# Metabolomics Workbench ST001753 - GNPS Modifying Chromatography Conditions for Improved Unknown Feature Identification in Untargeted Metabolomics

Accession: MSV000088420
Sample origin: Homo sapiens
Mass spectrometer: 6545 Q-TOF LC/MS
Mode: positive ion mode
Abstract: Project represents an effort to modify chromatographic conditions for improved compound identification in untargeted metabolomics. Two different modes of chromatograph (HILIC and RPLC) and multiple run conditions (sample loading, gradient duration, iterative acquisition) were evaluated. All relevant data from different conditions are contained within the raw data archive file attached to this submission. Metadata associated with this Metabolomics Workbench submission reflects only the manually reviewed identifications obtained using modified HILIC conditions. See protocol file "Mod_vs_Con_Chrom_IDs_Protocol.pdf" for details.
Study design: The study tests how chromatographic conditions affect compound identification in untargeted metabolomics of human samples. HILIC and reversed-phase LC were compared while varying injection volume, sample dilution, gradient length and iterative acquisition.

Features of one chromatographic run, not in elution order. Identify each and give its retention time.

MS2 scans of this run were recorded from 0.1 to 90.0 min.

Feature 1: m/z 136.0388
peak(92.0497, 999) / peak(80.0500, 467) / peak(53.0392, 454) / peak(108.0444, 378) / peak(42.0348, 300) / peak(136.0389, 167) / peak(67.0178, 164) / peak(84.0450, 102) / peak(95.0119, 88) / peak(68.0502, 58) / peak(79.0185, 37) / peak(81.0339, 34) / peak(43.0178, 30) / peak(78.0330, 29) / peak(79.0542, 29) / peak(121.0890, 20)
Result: The ion is C7H6NO2+. (p = 1.00). Retention 1.9 min.
Fragment ions: 136.0389 C7H6NO2+ (precursor) | 108.0444 C6H6NO+ | 95.0119 C5H3O2+ | 92.0497 C6H6N+ | 80.0500 C5H6N+ | 67.0178 C4H3O+ | 53.0392 C4H5+

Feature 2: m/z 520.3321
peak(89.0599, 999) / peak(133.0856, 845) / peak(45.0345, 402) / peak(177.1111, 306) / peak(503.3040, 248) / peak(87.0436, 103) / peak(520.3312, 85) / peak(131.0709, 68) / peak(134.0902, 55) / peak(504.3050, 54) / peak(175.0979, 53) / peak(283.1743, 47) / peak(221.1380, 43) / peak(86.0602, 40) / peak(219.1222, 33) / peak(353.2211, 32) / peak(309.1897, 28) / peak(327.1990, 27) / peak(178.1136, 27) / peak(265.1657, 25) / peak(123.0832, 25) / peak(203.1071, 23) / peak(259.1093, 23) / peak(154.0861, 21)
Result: C22H46O12, seen as [M+NH4]+; assigned to undecaethylene glycol, OCCOCCOCCOCCOCCOCCOCCOCCOCCOCCOCCO. (p = 0.92). Retention 1.6 min.
Structure candidates for C22H46O12 [M+NH4]+, most likely first: undecaethylene glycol, OCCOCCOCCOCCOCCOCCOCCOCCOCCOCCOCCO 0.92 | other 0.08
Fragment ions: 520.3312 C22H50NO12+ (precursor) | 503.3040 C22H47O12+ | 283.1743 C12H27O7+ | 221.1380 C10H21O5+ | 177.1111 C8H17O4+ | 133.0856 C6H13O3+ | 131.0709 C6H11O3+ | 89.0599 C4H9O2+ | 87.0436 C4H7O2+

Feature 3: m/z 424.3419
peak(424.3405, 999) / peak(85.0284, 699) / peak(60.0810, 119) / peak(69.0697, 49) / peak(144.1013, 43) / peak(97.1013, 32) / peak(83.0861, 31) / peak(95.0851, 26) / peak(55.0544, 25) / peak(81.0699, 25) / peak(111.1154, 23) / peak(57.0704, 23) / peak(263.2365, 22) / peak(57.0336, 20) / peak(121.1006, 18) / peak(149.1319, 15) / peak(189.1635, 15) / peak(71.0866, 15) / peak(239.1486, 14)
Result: The ion is C25H46NO4+. (p = 1.00). Retention 2.7 min.
Fragment ions: 424.3405 C25H46NO4+ (precursor) | 144.1013 C7H14NO2+ | 97.1013 C7H13+ | 85.0284 C4H5O2+ | 83.0861 C6H11+ | 69.0697 C5H9+ | 60.0810 C3H10N+

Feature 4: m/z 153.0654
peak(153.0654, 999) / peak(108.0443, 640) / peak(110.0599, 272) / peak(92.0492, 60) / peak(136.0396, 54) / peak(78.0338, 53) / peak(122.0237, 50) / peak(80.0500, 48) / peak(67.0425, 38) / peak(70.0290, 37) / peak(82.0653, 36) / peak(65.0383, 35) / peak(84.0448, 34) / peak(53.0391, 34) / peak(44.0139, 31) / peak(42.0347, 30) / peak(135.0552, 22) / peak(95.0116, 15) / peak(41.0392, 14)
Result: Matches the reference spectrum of N1-Methyl-2-pyridone-5-carboxamide. Formula C7H8N2O2, ion [M+H]+, structure Cn1cc(C(=N)O)ccc1=O. Retention 1.8 min.
Fragment ions: 153.0654 C7H9N2O2+ (precursor) | 136.0396 C7H6NO2+ | 135.0552 C7H7N2O+ | 122.0237 C6H4NO2+ | 110.0599 C6H8NO+ | 108.0443 C6H6NO+ | 92.0492 C6H6N+ | 84.0448 C4H6NO+ | 82.0653 C5H8N+ | 80.0500 C5H6N+ | 78.0338 C5H4N+ | 70.0290 C3H4NO+ | 65.0383 C5H5+ | 53.0391 C4H5+ | 44.0139 CH2NO+ | 42.0347 C2H4N+ | 41.0392 C3H5+

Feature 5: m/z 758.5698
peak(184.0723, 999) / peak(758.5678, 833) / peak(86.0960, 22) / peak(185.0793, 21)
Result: Lipid PC 34:2 (C42H80NO8P, [M+H]+); chains and positions are not fixed. (p = 0.99). Retention 1.6 min.
Fragment ions: 758.5678 C42H81NO8P+ (precursor) | 184.0723 C5H15NO4P+

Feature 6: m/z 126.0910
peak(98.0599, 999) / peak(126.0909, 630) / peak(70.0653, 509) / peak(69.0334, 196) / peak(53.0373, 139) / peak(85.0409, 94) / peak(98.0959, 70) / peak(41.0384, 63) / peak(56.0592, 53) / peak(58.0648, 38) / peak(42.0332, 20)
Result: The ion is C7H12NO+. (p = 1.00). Retention 1.6 min.
Structure candidates, most likely first: 1-(3-hydroxypropyl)pyrrolidin-2-one, O=C1CCCN1CCCO as [M+H-H2O]+ 0.09 | 1-prop-2-enylpyrrolidin-2-one, C=CCN1CCCC1=O as [M+H]+ 0.03 | other 0.88
Fragment ions: 126.0909 C7H12NO+ (precursor) | 98.0959 C6H12N+ | 98.0599 C5H8NO+ | 70.0653 C4H8N+ | 69.0334 C4H5O+ | 41.0384 C3H5+

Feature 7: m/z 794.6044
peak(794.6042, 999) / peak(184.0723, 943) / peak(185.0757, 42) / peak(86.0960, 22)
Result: Likely formula C46H84NO7P ([M+H]+, ion C46H85NO7P+). (p = 0.96). Retention 2.5 min.
Fragment ions: 794.6042 C46H85NO7P+ (precursor) | 184.0723 C5H15NO4P+

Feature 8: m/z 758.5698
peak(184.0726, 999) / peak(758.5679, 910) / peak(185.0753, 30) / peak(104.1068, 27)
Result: Lipid: PC 34:2 (C42H80NO8P, [M+H]+). Only the total of carbons and double bonds is known. Retention 2.1 min.
Fragment ions: 758.5679 C42H81NO8P+ (precursor) | 184.0726 C5H15NO4P+

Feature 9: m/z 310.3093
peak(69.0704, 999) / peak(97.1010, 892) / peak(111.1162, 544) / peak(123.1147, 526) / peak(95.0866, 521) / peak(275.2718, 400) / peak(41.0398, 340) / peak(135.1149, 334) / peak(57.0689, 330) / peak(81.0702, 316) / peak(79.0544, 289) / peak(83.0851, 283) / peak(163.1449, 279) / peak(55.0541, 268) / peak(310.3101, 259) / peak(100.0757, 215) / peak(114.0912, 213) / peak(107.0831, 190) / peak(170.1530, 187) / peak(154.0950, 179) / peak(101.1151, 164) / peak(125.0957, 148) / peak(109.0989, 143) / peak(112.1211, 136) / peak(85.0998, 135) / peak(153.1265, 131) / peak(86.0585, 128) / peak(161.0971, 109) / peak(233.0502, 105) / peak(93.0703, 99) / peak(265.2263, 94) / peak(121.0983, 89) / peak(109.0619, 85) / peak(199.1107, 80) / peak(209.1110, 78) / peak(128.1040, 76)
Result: The ion is C20H40NO+. (p = 0.98). Retention 2.0 min.
Fragment ions: 310.3101 C20H40NO+ (precursor) | 275.2718 C20H35+ | 170.1530 C10H20NO+ | 153.1265 C10H17O+ | 125.0957 C8H13O+ | 114.0912 C6H12NO+ | 111.1162 C8H15+ | 100.0757 C5H10NO+ | 97.1010 C7H13+ | 93.0703 C7H9+ | 83.0851 C6H11+ | 81.0702 C6H9+ | 79.0544 C6H7+ | 69.0704 C5H9+ | 57.0689 C4H9+ | 55.0541 C4H7+

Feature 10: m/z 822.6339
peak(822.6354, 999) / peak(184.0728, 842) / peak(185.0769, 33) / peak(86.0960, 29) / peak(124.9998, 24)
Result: Likely formula C48H88NO7P ([M+H]+, ion C48H89NO7P+). (p = 1.00). Retention 2.6 min.
Fragment ions: 822.6354 C48H89NO7P+ (precursor) | 184.0728 C5H15NO4P+

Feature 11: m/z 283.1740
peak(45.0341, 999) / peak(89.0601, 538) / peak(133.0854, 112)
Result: C12H26O7, seen as [M+H]+; assigned to Hexaethylene glycol, OCCOCCOCCOCCOCCOCCO. (p = 0.96). Retention 1.5 min.
Structure candidates for C12H26O7 [M+H]+, most likely first: Hexaethylene glycol, OCCOCCOCCOCCOCCOCCO 0.96 | other 0.04
Fragment ions: 133.0854 C6H13O3+ | 89.0601 C4H9O2+ | 45.0341 C2H5O+

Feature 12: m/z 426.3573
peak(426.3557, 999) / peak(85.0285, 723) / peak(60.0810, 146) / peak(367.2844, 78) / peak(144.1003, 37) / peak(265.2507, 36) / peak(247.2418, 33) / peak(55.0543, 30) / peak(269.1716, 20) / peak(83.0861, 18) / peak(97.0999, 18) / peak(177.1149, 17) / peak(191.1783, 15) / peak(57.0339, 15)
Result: The ion is C25H48NO4+. (p = 1.00). Retention 2.6 min.
Fragment ions: 426.3557 C25H48NO4+ (precursor) | 367.2844 C22H39O4+ | 265.2507 C18H33O+ | 247.2418 C18H31+ | 85.0285 C4H5O2+ | 60.0810 C3H10N+ | 55.0543 C4H7+

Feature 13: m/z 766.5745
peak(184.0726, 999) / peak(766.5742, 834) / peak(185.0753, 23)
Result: The ion is C44H81NO7P+. (p = 0.99). Retention 2.7 min.
Fragment ions: 766.5742 C44H81NO7P+ (precursor) | 184.0726 C5H15NO4P+

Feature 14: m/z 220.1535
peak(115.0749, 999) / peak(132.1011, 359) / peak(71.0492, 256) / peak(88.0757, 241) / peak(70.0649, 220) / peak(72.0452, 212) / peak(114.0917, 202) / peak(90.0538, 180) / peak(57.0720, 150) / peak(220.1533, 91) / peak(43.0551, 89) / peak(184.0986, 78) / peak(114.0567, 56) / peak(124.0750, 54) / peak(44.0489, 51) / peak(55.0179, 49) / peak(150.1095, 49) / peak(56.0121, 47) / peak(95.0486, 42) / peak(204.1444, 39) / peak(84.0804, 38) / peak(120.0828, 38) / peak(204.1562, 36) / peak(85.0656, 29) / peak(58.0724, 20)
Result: Likely formula C10H21NO4 ([M+H]+, ion C10H22NO4+). (p = 0.93). Retention 2.5 min.
Structure candidates for C10H21NO4 [M+H]+, most likely first: 2-[bis(2-hydroxyethyl)amino]ethyl 2-methylpropanoate, CC(C)C(=O)OCCN(CCO)CCO 0.15 | CCCC(=O)OCCN(CCO)CCO (in silico) 0.11 | other 0.74
Fragment ions: 220.1533 C10H22NO4+ (precursor) | 132.1011 C6H14NO2+ | 124.0750 C7H10NO+ | 115.0749 C6H11O2+ | 114.0917 C6H12NO+ | 95.0486 C6H7O+ | 88.0757 C4H10NO+ | 72.0452 C3H6NO+ | 71.0492 C4H7O+ | 70.0649 C4H8N+ | 56.0121 C2H2NO+ | 55.0179 C3H3O+ | 44.0489 C2H6N+ | 43.0551 C3H7+

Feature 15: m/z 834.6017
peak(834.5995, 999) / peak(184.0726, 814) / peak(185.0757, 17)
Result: Lipid PC 40:6 (C48H84NO8P, [M+H]+); chains and positions are not fixed. (p = 0.98). Retention 2.7 min.
Fragment ions: 834.5995 C48H85NO8P+ (precursor) | 184.0726 C5H15NO4P+

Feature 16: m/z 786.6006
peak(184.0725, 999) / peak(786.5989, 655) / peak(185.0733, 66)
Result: Level 3: PC 36:2 | C44H84NO8P | [M+H]+. Retention 1.8 min.
Fragment ions: 786.5989 C44H85NO8P+ (precursor) | 184.0725 C5H15NO4P+

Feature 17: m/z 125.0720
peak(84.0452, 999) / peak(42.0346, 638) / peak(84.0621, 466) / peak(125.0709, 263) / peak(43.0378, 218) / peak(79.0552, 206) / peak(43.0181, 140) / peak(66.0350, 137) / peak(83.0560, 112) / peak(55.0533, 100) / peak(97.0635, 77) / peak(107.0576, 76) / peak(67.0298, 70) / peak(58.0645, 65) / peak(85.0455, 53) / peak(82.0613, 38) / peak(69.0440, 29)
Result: The ion is C6H9N2O+. (p = 0.91). Retention 2.4 min.
Fragment ions: 125.0709 C6H9N2O+ (precursor) | 84.0452 C4H6NO+ | 67.0298 C3H3N2+ | 58.0645 C3H8N+ | 55.0533 C4H7+ | 43.0181 C2H3O+ | 42.0346 C2H4N+
